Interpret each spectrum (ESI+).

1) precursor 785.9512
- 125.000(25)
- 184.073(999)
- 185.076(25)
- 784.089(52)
Unknown. Retention 400 s.

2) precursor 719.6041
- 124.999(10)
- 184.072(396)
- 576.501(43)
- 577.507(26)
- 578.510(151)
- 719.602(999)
Fragments are those of a sphingomyelin. Mass fits SM 35:0;O2, C40H83N2O6P, as [M+H]+. Retention 380 s.
Peak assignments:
184.072: C5H15NO4P+
719.602: precursor

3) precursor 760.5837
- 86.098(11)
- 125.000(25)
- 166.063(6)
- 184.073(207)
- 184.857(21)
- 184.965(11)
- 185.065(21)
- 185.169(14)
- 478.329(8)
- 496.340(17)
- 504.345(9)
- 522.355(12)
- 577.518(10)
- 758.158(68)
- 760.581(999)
[M+H]+ of PC 34:1, C42H82NO8P (rule-based lipid annotation). Retention 396 s.
Peak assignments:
125.000: C2H6O4P+
184.073: C5H15NO4P+
496.340: C24H51NO7P+
504.345: C26H51NO6P+
522.355: C26H53NO7P+
577.518: C37H69O4+
760.581: precursor

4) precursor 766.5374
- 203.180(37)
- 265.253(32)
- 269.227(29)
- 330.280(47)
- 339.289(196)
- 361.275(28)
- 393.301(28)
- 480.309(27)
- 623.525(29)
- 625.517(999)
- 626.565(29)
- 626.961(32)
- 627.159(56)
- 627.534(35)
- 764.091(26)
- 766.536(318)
PE 38:5, C43H76NO8P, [M+H]+; phosphatidylethanolamine by its class-specific fragments. Retention 386 s.
Peak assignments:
330.280: C22H36NO+
339.289: C21H39O3+
766.536: precursor

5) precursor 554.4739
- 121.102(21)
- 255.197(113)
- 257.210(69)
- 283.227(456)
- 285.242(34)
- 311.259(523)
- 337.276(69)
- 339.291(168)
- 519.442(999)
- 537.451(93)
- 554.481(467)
Head-group and chain ions give diacylglycerol: DG 14:1_16:1, C33H60O5, [M+NH4]+. Retention 385 s.
Peak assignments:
255.197: C18H25N+•
257.210: C15H29O3+
283.227: C17H31O3+
311.259: C19H35O3+
339.291: C21H39O3+
519.442: C33H59O4+ loss of H2O + NH3
537.451: C33H61O5+ loss of NH3
554.481: precursor

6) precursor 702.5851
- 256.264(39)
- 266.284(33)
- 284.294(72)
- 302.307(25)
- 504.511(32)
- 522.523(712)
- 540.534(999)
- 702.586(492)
C40H79NO8, [M+H]+: HexCer 34:0;O2 or an isomer (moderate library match). (hexosylceramide). Retention 385 s.
Peak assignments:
256.264: C16H34NO+
266.284: C18H36N+
284.294: C18H38NO+
504.511: C34H66NO+
522.523: C34H68NO2+
540.534: C34H70NO3+
702.586: precursor

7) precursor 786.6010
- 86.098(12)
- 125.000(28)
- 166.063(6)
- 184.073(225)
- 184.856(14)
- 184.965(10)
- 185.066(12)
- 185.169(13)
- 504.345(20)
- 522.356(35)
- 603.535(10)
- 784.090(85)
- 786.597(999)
Level 3: PC 36:2 | C44H84NO8P | [M+H]+. Sum composition; the individual chains are not resolved. Retention 404 s.
Peak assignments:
125.000: C2H6O4P+
184.073: C5H15NO4P+
504.345: C26H51NO6P+
522.356: C26H53NO7P+
603.535: C39H71O4+
786.597: precursor

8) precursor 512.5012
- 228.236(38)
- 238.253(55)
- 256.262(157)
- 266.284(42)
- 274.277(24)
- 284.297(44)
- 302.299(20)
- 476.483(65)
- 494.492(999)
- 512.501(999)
Lipid Cer 32:0;O2 (C32H65NO3, [M+H]+); chains and positions are not fixed. Retention 387 s.
Peak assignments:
238.253: C16H32N+
266.284: C18H36N+
476.483: C32H62NO+ loss of 2 H2O
494.492: C32H64NO2+ loss of H2O
512.501: precursor

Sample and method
Sample origin: Homo sapiens
Sample: treatment: BSA-oleic acid; medium: delipidated serum DMEM; strain: HuH-7_Lok; method: positive mode QTOF; time: 24 hours; dose: 200 uM; material: cells; genotype: TM6SF2 E167K overexpression
Dataset: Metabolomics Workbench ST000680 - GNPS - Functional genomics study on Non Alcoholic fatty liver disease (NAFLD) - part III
Tags: Metabolomics Workbench, ST000680, MS analysis
